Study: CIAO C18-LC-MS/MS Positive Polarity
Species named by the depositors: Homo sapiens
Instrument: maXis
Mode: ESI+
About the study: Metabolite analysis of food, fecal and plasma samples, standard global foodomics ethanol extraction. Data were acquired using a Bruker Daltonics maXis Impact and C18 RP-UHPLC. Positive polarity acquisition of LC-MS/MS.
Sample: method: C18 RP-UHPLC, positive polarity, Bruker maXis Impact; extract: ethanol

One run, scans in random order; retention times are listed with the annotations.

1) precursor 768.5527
• m=123.0414 h=15
• m=123.0800 h=13
• m=181.0837 h=14
• m=184.0733 h=38 = C5H15NO4P+
• m=193.0826 h=15
• m=195.0990 h=11
• m=197.0786 h=21
• m=203.1784 h=13 = C15H23+
• m=255.1198 h=12
• m=329.1550 h=12
• m=341.3053 h=46 = C21H41O3+
• m=627.5349 h=100 = C41H71O4+
• m=628.5386 h=51
• m=629.5396 h=11
2) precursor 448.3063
• m=123.0788 h=11
• m=145.1008 h=52 = C11H13+
• m=149.1321 h=28 = C11H17+
• m=199.1474 h=16 = C15H19+
• m=201.1668 h=12
• m=213.1633 h=16 = C16H21+
• m=215.1800 h=10 = C16H23+
• m=227.1768 h=10
• m=245.1561 h=13
• m=309.2578 h=100 = C23H33+
• m=310.2599 h=31
• m=337.2517 h=27 = C24H33O+
• m=355.2645 h=48
• m=356.2637 h=13
3) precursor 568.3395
• m=86.0967 h=4
• m=104.1071 h=26 = C5H14NO+
• m=123.0420 h=3
• m=124.9991 h=5 = C2H6O4P+
• m=184.0732 h=100 = C5H15NO4P+
• m=185.0756 h=6
• m=258.1086 h=3
• m=507.2489 h=12
• m=550.3279 h=4
• m=568.3402 h=18 = C30H51NO7P+ (precursor)
4) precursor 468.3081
• m=97.0670 h=7
• m=104.1074 h=24 = C5H14NO+
• m=109.0638 h=6 = C7H9O+
• m=121.1005 h=8 = C9H13+
• m=123.0416 h=23
• m=123.0794 h=11
• m=125.0000 h=6 = C2H6O4P+
• m=163.0710 h=6
• m=181.0814 h=8
• m=184.0732 h=100 = C5H15NO4P+
• m=209.0773 h=19
• m=235.1325 h=6 = C14H19O3+
• m=267.1194 h=9
• m=468.3092 h=13 = C22H47NO7P+ (precursor)
5) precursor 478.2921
• m=95.0850 h=7 = C7H11+
• m=97.0644 h=12 = C6H9O+
• m=104.1067 h=11 = C5H14NO+
• m=109.1013 h=9 = C8H13+
• m=123.0412 h=13
• m=123.0805 h=11
• m=135.1175 h=7 = C10H15+
• m=137.0559 h=10
• m=137.0941 h=8
• m=184.0726 h=26 = C5H15NO4P+
• m=237.1046 h=7
• m=306.2801 h=20 = C20H36NO+
• m=337.2733 h=100 = C21H37O3+
• m=338.2750 h=18
6) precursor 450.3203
• m=121.1011 h=23 = C9H13+
• m=133.1007 h=18 = C10H13+
• m=149.1341 h=17
• m=159.1166 h=17 = C12H15+
• m=161.1318 h=20 = C12H17+
• m=201.1650 h=20
• m=211.1473 h=19 = C16H19+
• m=215.1786 h=29 = C16H23+
• m=229.1588 h=18 = C16H21O+
• m=321.2585 h=39 = C24H33+
• m=339.2667 h=48 = C24H35O+
• m=340.2711 h=17
• m=414.3002 h=100 = C26H40NO3+ (2 H2O lost)
• m=415.3033 h=30
7) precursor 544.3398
• m=86.0966 h=5 = C5H12N+
• m=104.1071 h=21 = C5H14NO+
• m=125.0004 h=5 = C2H6O4P+
• m=184.0730 h=100 = C5H15NO4P+
• m=185.0756 h=6
• m=526.3293 h=4 = C28H49NO6P+ (H2O lost)
• m=544.3403 h=14 = C28H51NO7P+ (precursor)
8) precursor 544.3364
• m=86.0958 h=8 = C5H12N+
• m=97.0639 h=6 = C6H9O+
• m=104.1067 h=58 = C5H14NO+
• m=123.0415 h=5
• m=125.0002 h=6
• m=146.9805 h=17
• m=184.0727 h=83
• m=197.0773 h=5
• m=209.0770 h=6
• m=339.2893 h=18 = C21H39O3+
• m=485.2642 h=100 = C23H43NaO7P+ (C3H9N lost)
• m=486.2660 h=26
• m=528.3441 h=6
• m=544.3373 h=19 = C26H52NNaO7P+ (precursor)
9) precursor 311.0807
• m=92.0497 h=19 = C6H6N+
• m=108.0443 h=38 = C6H6NO+
• m=127.0502 h=4
• m=141.0532 h=4
• m=154.0606 h=11 = C6H8N3O2+
• m=155.0681 h=7
• m=156.0110 h=37 = C6H6NO2S+
• m=156.0764 h=100 = C6H10N3O2+
• m=157.0788 h=7
• m=173.0580 h=9
• m=218.0225 h=9 = C6H8N3O4S+ (C6H7N lost)
• m=230.0794 h=4
• m=245.1027 h=11 = C12H13N4O2+ (H2O2S lost)
• m=311.0804 h=16 = C12H15N4O4S+ (precursor)
10) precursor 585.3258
• m=137.0572 h=7
• m=159.1171 h=14 = C12H15+
• m=161.1327 h=9 = C12H17+
• m=181.0815 h=11
• m=197.0816 h=7
• m=209.0776 h=14
• m=267.1210 h=9
• m=337.2520 h=14
• m=341.1570 h=8
• m=355.2635 h=100 = C24H35O2+
• m=356.2652 h=29
• m=373.2744 h=42 = C24H37O3+
• m=374.2773 h=9
• m=558.0133 h=9
11) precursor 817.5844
• m=123.0411 h=7
• m=123.0796 h=6
• m=137.0572 h=4
• m=181.0820 h=5
• m=197.0774 h=5
• m=209.0772 h=5
• m=237.1120 h=5
• m=251.1268 h=5 = C14H19O4+
• m=255.1183 h=6
• m=355.2638 h=100 = C24H35O2+
• m=356.2668 h=20
• m=357.2680 h=5
• m=373.2745 h=43 = C24H37O3+
• m=374.2758 h=12
12) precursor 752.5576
• m=109.1008 h=6 = C8H13+
• m=121.1006 h=5 = C9H13+
• m=123.0419 h=7
• m=184.0729 h=100 = C5H15NO4P+
• m=203.1784 h=8 = C15H23+
• m=209.0787 h=6
• m=237.1086 h=4
• m=307.3012 h=4
• m=361.2735 h=73 = C23H37O3+
• m=362.2769 h=16
• m=387.2896 h=7 = C25H39O3+
• m=390.2759 h=7 = C20H41NO4P+
• m=392.2932 h=11
• m=609.5267 h=6
13) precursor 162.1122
• m=85.0292 h=48 = C4H5O2+ (C3H11NO lost)
• m=88.0768 h=4
• m=102.0915 h=80 = C5H12NO+ (C2H4O2 lost)
• m=103.0396 h=75 = C4H7O3+ (C3H9N lost)
• m=103.0953 h=8
• m=104.0442 h=5
• m=162.1124 h=100 = C7H16NO3+ (precursor)
14) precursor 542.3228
• m=104.1072 h=19 = C5H14NO+
• m=123.0426 h=17
• m=123.0803 h=9
• m=124.9990 h=8 = C2H6O4P+
• m=137.0570 h=7
• m=179.1056 h=7 = C11H15O2+
• m=181.0823 h=10
• m=184.0729 h=100 = C5H15NO4P+
• m=195.0996 h=7
• m=197.0777 h=10
• m=209.0779 h=10
• m=267.1225 h=7
• m=295.1154 h=8
• m=542.3262 h=14 = C28H49NO7P+ (precursor)
15) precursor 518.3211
• m=86.0957 h=4 = C5H12N+
• m=104.1068 h=39 = C5H14NO+
• m=123.0421 h=4
• m=146.9812 h=24 = C2H5NaO4P+
• m=184.0736 h=9
• m=255.1227 h=4
• m=313.2752 h=20 = C22H35N+•
• m=314.2775 h=6
• m=459.2477 h=100 = C21H41NaO7P+ (C3H9N lost)
• m=460.2501 h=23
• m=461.2526 h=3
• m=478.3305 h=4
• m=518.3203 h=12 = C24H50NNaO7P+ (precursor)
16) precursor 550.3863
• m=104.1074 h=21 = C5H14NO+
• m=111.0804 h=5 = C7H11O+
• m=123.0406 h=8
• m=123.0813 h=6
• m=125.0002 h=5 = C2H6O4P+
• m=137.0566 h=6
• m=181.0820 h=5
• m=184.0733 h=100 = C5H15NO4P+
• m=185.0748 h=5
• m=193.0825 h=6
• m=211.0931 h=5
• m=251.1204 h=5
• m=532.3782 h=5
• m=550.3873 h=20 = C28H57NO7P+ (precursor)
17) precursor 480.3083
• m=119.0858 h=7 = C9H11+
• m=123.0414 h=19
• m=123.0809 h=12
• m=137.0581 h=9
• m=179.0657 h=8
• m=193.0809 h=10
• m=209.0788 h=8
• m=223.0955 h=8 = C12H15O4+
• m=237.1091 h=11
• m=267.1172 h=7
• m=295.1180 h=8
• m=308.2946 h=18 = C20H38NO+
• m=339.2883 h=100 = C21H39O3+
• m=340.2913 h=14
18) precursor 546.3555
• m=86.0965 h=6 = C5H12N+
• m=104.1069 h=27 = C5H14NO+
• m=125.0001 h=6 = C2H6O4P+
• m=184.0728 h=100 = C5H15NO4P+
• m=185.0763 h=7
• m=528.3441 h=5 = C28H51NO6P+ (H2O lost)
• m=546.3547 h=16 = C28H53NO7P+ (precursor)
19) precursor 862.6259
• m=123.0407 h=3
• m=252.2686 h=8 = C17H34N+
• m=264.2685 h=100 = C18H34N+
• m=265.2714 h=20
• m=282.2784 h=15 = C18H36NO+
• m=490.4979 h=4 = C33H64NO+
• m=502.4982 h=13 = C34H64NO+
• m=503.4996 h=4
• m=520.5093 h=63 = C34H66NO2+
• m=521.5109 h=21
• m=522.5173 h=5
• m=844.6154 h=14 = C46H86NO12+ (H2O lost)
• m=845.6235 h=6
20) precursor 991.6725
• m=104.1064 h=7 = C5H14NO+
• m=123.0406 h=5
• m=139.0741 h=4
• m=184.0735 h=20 = C5H15NO4P+
• m=195.1006 h=5
• m=295.1577 h=5
• m=443.2206 h=5
• m=478.3315 h=6 = C31H44NO3+
• m=496.3402 h=100
• m=497.3437 h=31
• m=498.3431 h=4
• m=518.3219 h=12
• m=989.5302 h=5
• m=991.6696 h=11 = C48H101N2O14P2+ (precursor)
21) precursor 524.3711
• m=86.0966 h=5 = C5H12N+
• m=104.1070 h=26 = C5H14NO+
• m=124.9993 h=6 = C2H6O4P+
• m=184.0730 h=100 = C5H15NO4P+
• m=185.0763 h=6
• m=341.3044 h=4
• m=506.3607 h=4 = C26H53NO6P+ (H2O lost)
• m=524.3704 h=15 = C26H55NO7P+ (precursor)
22) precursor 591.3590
• m=87.0438 h=11 = C4H7O2+
• m=89.0597 h=86 = C4H9O2+ (*CCOCCO)
• m=133.0859 h=100 = C6H13O3+ (*CCOCCOCCO)
• m=134.0911 h=8
• m=135.1020 h=4 = C6H15O3+ (*CCOCCOCCO)
• m=137.0582 h=8
• m=177.1113 h=28 = C8H17O4+ (*CCOCCOCCOCCO)
• m=183.0664 h=6
• m=221.1411 h=5
• m=267.1192 h=10
• m=269.1374 h=4 = C14H21O5+
• m=279.1195 h=8
• m=329.1565 h=9
• m=345.1549 h=8

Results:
1 (768.5527): Composition C43H79NO8P+; not identified further. Class: Glycerophospholipids. Elutes at 534 s.
2 (448.3063): Composition C26H42NO5+; not identified further. Class: Steroids and steroid derivatives. Elutes at 334 s.
3 (568.3395): Fragments are those of a lysophosphatidylcholine. Mass fits LPC 22:6, C30H50NO7P, as [M+H]+. Double-bond position and branching are not determined. Elutes at 408 s.
4 (468.3081): LPC 14:0, C22H46NO7P, [M+H]+; lysophosphatidylcholine by its class-specific fragments. Elutes at 387 s.
5 (478.2921): Composition C23H45NO7P+; not identified further. Class: Glycerophospholipids. Elutes at 404 s.
6 (450.3203): Level 2: glycodeoxycholic acid | C26H43NO5 | [M+H]+ | CC(CCC(=O)NCC(=O)O)C1CCC2C3CCC4CC(O)CCC4(C)C3CC(O)C12C. Compound class: Lipids and lipid-like molecules / Steroids and steroid derivatives. Elutes at 354 s.
7 (544.3398): Level 3: LPC 20:4 | C28H50NO7P | [M+H]+. Elutes at 410 s.
8 (544.3364): Ion C26H52NNaO7P+, likely [M+Na]+ of C26H52NO7P; structure open. Class: Glycerophospholipids. Elutes at 431 s.
9 (311.0807): Composition C12H15N4O4S+; not identified further. Class: Benzene and substituted derivatives. Elutes at 261 s.
10 (585.3258): Composition C30H49O11+; not identified further. Class: Steroids and steroid derivatives. Elutes at 307 s.
Candidates for C30H48O11 [M+H]+, with the chance of each: hyocholate 6-O-(beta-glucuronate), CC(CCC(=O)O)C1CCC2C3C(O)C(OC4OC(C(=O)O)C(O)C(O)C4O)C4CC(O)CCC4(C)C3CCC12C 0.08; CC(CCC(=O)O)C1CCC2C3C(OC4OC(C(=O)O)C(O)C(O)C4O)C(O)C4CC(O)CCC4(C)C3CCC12C 0.04; something else 0.88
11 (817.5844): Composition C48H81O10+; not identified further. Class: Steroids and steroid derivatives. Elutes at 343 s.
Candidates for C24H40O5 [2M+H]+, with the chance of each: cholic acid, CC(CCC(=O)O)C1CCC2C3C(O)CC4CC(O)CCC4(C)C3CC(O)C12C 0.30; something else 0.70
12 (752.5576): Composition C43H79NO7P+; not identified further. Class: Glycerophospholipids. Elutes at 603 s.
13 (162.1122): Composition C7H16NO3+; not identified further. Elutes at 14 s.
14 (542.3228): Fragments are those of a lysophosphatidylcholine. Mass fits LPC 20:5, C28H48NO7P, as [M+H]+. Elutes at 392 s.
15 (518.3211): Level 3: C24H50NO7P | [M+Na]+ | LPC 16:0 or isomer. Class: lysophosphatidylcholine. Elutes at 421 s.
16 (550.3863): Lipid: LPC 20:1 (C28H56NO7P, [M+H]+). Elutes at 467 s.
17 (480.3083): LPE 18:1, C23H46NO7P, [M+H]+; lysophosphatidylethanolamine by its class-specific fragments. Elutes at 427 s.
18 (546.3555): Level 3: LPC 20:3 | C28H52NO7P | [M+H]+. Elutes at 423 s.
19 (862.6259): [M+H]+ of Hex2Cer 18:1;O2/16:0, C46H87NO13; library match, given at the level the spectrum supports. Double-bond positions are not determined. Belongs to dihexosylceramide. Elutes at 598 s.
20 (991.6725): Composition C48H101N2O14P2+; not identified further. Class: Glycerophospholipids. Elutes at 423 s.
21 (524.3711): [M+H]+ of LPC 18:0, C26H54NO7P (rule-based lipid annotation). Elutes at 460 s.
22 (591.3590): C26H54O14, seen as [M+H]+; assigned to HO-PEG13-OH, OCCOCCOCCOCCOCCOCCOCCOCCOCCOCCOCCOCCOCCO. Class: Organooxygen compounds. Elutes at 235 s.
Candidates for C26H54O14 [M+H]+, with the chance of each: HO-PEG13-OH, OCCOCCOCCOCCOCCOCCOCCOCCOCCOCCOCCOCCOCCO 0.92; something else 0.08
